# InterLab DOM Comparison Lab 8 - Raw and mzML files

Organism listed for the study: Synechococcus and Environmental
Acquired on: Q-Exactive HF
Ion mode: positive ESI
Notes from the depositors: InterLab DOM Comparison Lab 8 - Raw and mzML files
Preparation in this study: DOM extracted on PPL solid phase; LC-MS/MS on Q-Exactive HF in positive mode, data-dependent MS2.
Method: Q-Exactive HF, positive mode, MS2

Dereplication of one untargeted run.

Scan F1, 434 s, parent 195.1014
69.071 3
83.050 2
93.070 3
107.086 5 C8H11+ (loss of C3H4O3)
109.959 2
111.044 100 C6H7O2+ (loss of C5H8O)
111.081 3
121.065 2
121.101 8 C9H13+ (loss of C2H2O3)
125.133 2
129.055 2
135.080 7 C9H11O+ (loss of C2H4O2)
135.117 6
137.096 4
149.096 18 C10H13O+ (loss of CH2O2)
149.133 4
153.127 5
163.075 3
167.107 3
177.091 3
177.127 5
195.102 22 precursor
Annotation: The ion is C11H15O3+.

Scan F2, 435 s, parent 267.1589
119.086 20 C9H11+ (loss of C6H12O4)
123.081 18 C8H11O+ (loss of C7H12O3)
147.080 26 C10H11O+ (loss of C5H12O3)
151.075 20 C9H11O2+ (loss of C6H12O2)
161.096 32 C11H13O+ (loss of C4H10O3)
165.091 29 C10H13O2+ (loss of C5H10O2)
175.075 28
179.107 23 C11H15O2+ (loss of C4H8O2)
189.091 30 C12H13O2+ (loss of C3H10O2)
189.127 28 C13H17O+ (loss of C2H6O3)
193.086 32 C11H13O3+ (loss of C4H10O)
193.122 21 C12H17O2+ (loss of C3H6O2)
207.102 63 C12H15O3+ (loss of C3H8O)
207.138 52 C13H19O2+ (loss of C2H4O2)
217.122 35 C14H17O2+ (loss of CH6O2)
221.117 21 C13H17O3+ (loss of C2H6O)
231.138 19 C15H19O2+ (loss of 2 H2O)
235.096 48
235.133 64 C14H19O3+ (loss of CH4O)
249.112 19
249.148 37 C15H21O3+ (loss of H2O)
267.159 100 precursor
Annotation: The ion is C15H23O4+.

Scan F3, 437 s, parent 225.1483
57.034 21 C3H5O+ (loss of C10H16O2)
93.070 7 C7H9+ (loss of C6H12O3)
95.050 27 C6H7O+ (loss of C7H14O2)
95.086 11 C7H11+ (loss of C6H10O3)
105.070 10 C8H9+ (loss of C5H12O3)
109.065 100 C7H9O+ (loss of C6H12O2)
119.086 21 C9H11+ (loss of C4H10O3)
123.081 8 C8H11O+ (loss of C5H10O2)
133.101 9 C10H13+ (loss of C3H8O3)
137.096 46 C9H13O+ (loss of C4H8O2)
147.080 8 C10H11O+ (loss of C3H10O2)
147.117 26 C11H15+ (loss of C2H6O3)
149.132 12 C11H17+ (loss of C2H4O3)
151.075 10 C9H11O2+ (loss of C4H10O)
165.091 21 C10H13O2+ (loss of C3H8O)
165.127 37 C11H17O+ (loss of C2H4O2)
175.112 12 C12H15O+ (loss of CH6O2)
193.086 10
193.122 97 C12H17O2+ (loss of CH4O)
207.138 14 C13H19O2+ (loss of H2O)
215.749 13
225.148 35 precursor
Annotation: The ion is C13H21O3+.

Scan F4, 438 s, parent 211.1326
57.034 19 C3H5O+ (loss of C9H14O2)
81.070 13 C6H9+ (loss of C6H10O3)
85.029 12 C4H5O2+ (loss of C8H14O)
91.055 17 C7H7+ (loss of C5H12O3)
93.070 25 C7H9+ (loss of C5H10O3)
95.050 58 C6H7O+ (loss of C6H12O2)
105.070 14 C8H9+ (loss of C4H10O3)
107.086 20 C8H11+ (loss of C4H8O3)
109.065 25 C7H9O+ (loss of C5H10O2)
109.101 14 C8H13+ (loss of C4H6O3)
113.060 64 C6H9O2+ (loss of C6H10O)
119.086 21 C9H11+ (loss of C3H8O3)
133.101 68 C10H13+ (loss of C2H6O3)
137.096 40 C9H13O+ (loss of C3H6O2)
147.117 41 C11H15+ (loss of CH2O2 + H2O)
151.075 23 C9H11O2+ (loss of C3H8O)
151.112 67 C10H15O+ (loss of C2H4O2)
161.096 17 C11H13O+ (loss of CH6O2)
165.127 97 C11H17O+ (loss of CH2O2)
179.107 100 C11H15O2+ (loss of CH4O)
193.122 88 C12H17O2+ (loss of H2O)
211.133 98 precursor
Annotation: The ion is C12H19O3+.

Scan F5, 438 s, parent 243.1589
57.034 19 C3H5O+ (loss of C10H18O3)
85.029 13 C4H5O2+ (loss of C9H18O2)
91.055 12 C7H7+ (loss of C6H16O4)
93.070 22 C7H9+ (loss of C6H14O4)
95.050 31 C6H7O+ (loss of C7H16O3)
105.070 9 C8H9+ (loss of C5H14O4)
107.086 15 C8H11+ (loss of C5H12O4)
109.065 16 C7H9O+ (loss of C6H14O3)
113.060 28 C6H9O2+ (loss of C7H14O2)
119.086 10 C9H11+ (loss of C4H12O4)
133.101 14 C10H13+ (loss of C3H10O4)
137.096 10 C9H13O+ (loss of C4H10O3)
147.117 45 C11H15+ (loss of C2H8O4)
165.127 100 C11H17O+ (loss of C2H6O3)
179.107 9 C11H15O2+ (loss of C2H8O2)
179.143 9 C12H19O+ (loss of CH2O2 + H2O)
183.102 10 C10H15O3+ (loss of C3H8O)
183.117 9
193.122 90 C12H17O2+ (loss of CH6O2)
211.133 39 C12H19O3+ (loss of CH4O)
225.148 26 C13H21O3+ (loss of H2O)
243.159 9 precursor
Annotation: The ion is C13H23O4+.

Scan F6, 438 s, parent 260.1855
57.034 10 C3H5O+
73.029 9 C3H5O2+ (loss of C10H21NO2)
93.070 10 C7H9+ (loss of C6H17NO4)
95.050 11 C6H7O+ (loss of C7H19NO3)
107.086 10 C8H11+ (loss of C5H15NO4)
109.065 10 C7H9O+ (loss of C6H17NO3)
113.060 21 C6H9O2+ (loss of C7H17NO2)
137.096 7 C9H13O+ (loss of C4H13NO3)
147.117 22 C11H15+ (loss of C2H11NO4)
165.127 77 C11H17O+ (loss of C2H9NO3)
193.122 100 C12H17O2+ (loss of CH9NO2)
200.107 8
200.116 7
207.138 11 C13H19O2+ (loss of 2 H2O + NH3)
211.133 51 C12H19O3+ (loss of CH7NO)
220.943 18
220.959 10
220.970 8
220.979 7
220.989 7
225.148 72 C13H21O3+ (loss of H2O + NH3)
243.159 20 C13H23O4+ (loss of NH3)
Annotation: C13H26NO4+; most likely C13H22O4 as [M+NH4]+. No structure assigned.

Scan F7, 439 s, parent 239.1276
59.050 32 C3H7O+ (loss of C10H12O3)
105.034 48 C7H5O+ (loss of C6H14O3)
119.086 16 C9H11+ (loss of C4H8O4)
133.101 28 C10H13+ (loss of C3H6O4)
135.080 43 C9H11O+ (loss of C4H8O3)
137.096 19 C9H13O+ (loss of C4H6O3)
145.101 15 C11H13+ (loss of C2H6O4)
161.096 45 C11H13O+ (loss of C2H6O3)
163.075 55 C10H11O2+ (loss of C3H8O2)
163.112 100 C11H15O+ (loss of C2H4O3)
165.091 18 C10H13O2+ (loss of C3H6O2)
165.127 26 C11H17O+ (loss of C2H2O3)
179.070 18 C10H11O3+ (loss of C3H8O)
179.106 45 C11H15O2+ (loss of C2H4O2)
189.091 25 C12H13O2+ (loss of CH6O2)
193.122 18 C12H17O2+ (loss of CH2O2)
207.101 48 C12H15O3+ (loss of CH4O)
207.138 24
221.117 28 C13H17O3+ (loss of H2O)
221.153 19
225.112 23 C12H17O4+ (loss of CH2)
239.128 73 precursor
Annotation: C13H19O4+; most likely C13H18O4 as [M+H]+. No structure assigned.

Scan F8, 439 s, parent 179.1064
81.070 3
91.055 3 C7H7+ (loss of C4H8O2)
93.070 8 C7H9+ (loss of C4H6O2)
95.086 2
105.070 5 C8H9+ (loss of C3H6O2)
107.086 15 C8H11+ (loss of C3H4O2)
109.065 3
109.101 2
119.086 6 C9H11+ (loss of C2H4O2)
121.065 6 C8H9O+ (loss of C3H6O)
123.117 2
128.951 6
133.101 29 C10H13+ (loss of CH2O2)
135.117 3
137.060 3
137.096 4 C9H13O+ (loss of C2H2O)
146.961 6
151.112 72 C10H15O+ (loss of CO)
161.096 28 C11H13O+ (loss of H2O)
161.132 3
169.977 6
179.106 100 precursor
Annotation: The ion is C11H15O2+. Co-elutes with F4, which gives this ion as a fragment: possibly formed in the source.

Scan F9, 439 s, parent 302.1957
83.086 4
95.086 3
97.065 3
111.081 4
113.060 7 C6H9O2+ (loss of C9H19NO3)
123.044 13 C7H7O2+ (loss of C8H21NO3)
135.117 5 C10H15+ (loss of C5H13NO5)
139.075 14 C8H11O2+ (loss of C7H17NO3)
147.117 6 C11H15+ (loss of C4H13NO5)
157.086 3
171.117 9 C13H15+ (loss of C2H13NO5)
189.127 19 C13H17O+ (loss of C2H11NO4)
193.086 3
207.138 62 C13H19O2+ (loss of C2H9NO3)
217.001 13
217.122 27 C14H17O2+ (loss of CH11NO3)
225.112 4
235.133 48 C14H19O3+ (loss of CH9NO2)
253.109 5
253.143 100 C14H21O4+ (loss of CH7NO)
271.154 29 C14H23O5+ (loss of CH5N)
285.169 26
Annotation: The ion is C15H28NO5+.

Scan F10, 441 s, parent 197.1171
67.055 5 C5H7+ (loss of C6H10O3)
71.050 5
81.070 4 C6H9+ (loss of C5H8O3)
91.055 7 C7H7+ (loss of C4H10O3)
93.070 8 C7H9+ (loss of C4H8O3)
95.050 6 C6H7O+ (loss of C5H10O2)
95.086 18 C7H11+ (loss of C4H6O3)
105.070 15 C8H9+ (loss of C3H8O3)
107.086 4 C8H11+ (loss of C3H6O3)
109.101 26 C8H13+ (loss of C3H4O3)
119.086 100 C9H11+ (loss of C2H6O3)
123.081 17 C8H11O+ (loss of C3H6O2)
133.101 4 C10H13+ (loss of CH2O2 + H2O)
137.060 3 C8H9O2+ (loss of C3H8O)
137.096 56 C9H13O+ (loss of C2H4O2)
147.080 12 C10H11O+ (loss of CH6O2)
151.112 6 C10H15O+ (loss of CH2O2)
155.106 3
165.091 26 C10H13O2+ (loss of CH4O)
169.122 9
179.106 17 C11H15O2+ (loss of H2O)
197.117 92 precursor
Annotation: Level 3: related to the [M+H]+ ion of Methyl jasmonate, CCC=CCC1C(=O)CCC1CC(=O)OC, with -C2H4 (-28.0313 Da). Likely C11H16O3, observed as [M+H]+. Treat the relationship as a lead only.

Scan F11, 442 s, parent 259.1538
67.055 7 C5H7+ (loss of C8H16O5)
81.070 8 C6H9+ (loss of C7H14O5)
91.055 9 C7H7+ (loss of C6H16O5)
101.060 3
107.086 14 C8H11+ (loss of C5H12O5)
109.102 4
119.086 4
121.101 20 C9H13+ (loss of C4H10O5)
125.096 10 C8H13O+ (loss of C5H10O4)
129.055 4
131.086 34 C10H11+ (loss of C3H12O5)
133.101 11 C10H13+ (loss of C3H10O5)
139.112 15 C9H15O+ (loss of C4H8O4)
149.096 42 C10H13O+ (loss of C3H10O4)
153.091 44 C9H13O2+ (loss of C4H10O3)
167.107 33 C10H15O2+ (loss of C3H8O3)
177.091 8 C11H13O2+ (loss of C2H10O3)
181.122 24 C11H17O2+ (loss of C2H6O3)
195.101 100 C11H15O3+ (loss of C2H8O2)
199.112 3
213.112 83 C11H17O4+ (loss of C2H6O)
227.128 39 C12H19O4+ (loss of CH4O)
Annotation: C13H23O5+; most likely C13H22O5 as [M+H]+. No structure assigned.

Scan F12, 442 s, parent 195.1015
55.019 7 C3H3O+ (loss of C8H12O2)
67.055 8 C5H7+ (loss of C6H8O3)
79.055 8 C6H7+ (loss of C5H8O3)
81.070 11 C6H9+ (loss of C5H6O3)
91.055 20 C7H7+ (loss of C4H8O3)
93.070 10 C7H9+ (loss of C4H6O3)
107.086 25 C8H11+ (loss of C3H4O3)
119.086 11 C9H11+ (loss of C2H4O3)
121.101 33 C9H13+ (loss of C2H2O3)
125.060 10 C7H9O2+ (loss of C4H6O)
125.096 47 C8H13O+ (loss of C3H2O2)
131.086 74 C10H11+ (loss of CH2O2 + H2O)
133.101 8 C10H13+ (loss of CH2O3)
135.080 11 C9H11O+ (loss of C2H4O2)
135.117 7
139.112 14 C9H15O+ (loss of C2O2)
140.059 7
149.096 46 C10H13O+ (loss of CH2O2)
153.091 58 C9H13O2+ (loss of C2H2O)
167.107 68 C10H15O2+ (loss of CO)
177.091 16 C11H13O2+ (loss of H2O)
195.101 100 precursor
Annotation: The ion is C11H15O3+. May be an in-source fragment of F11.
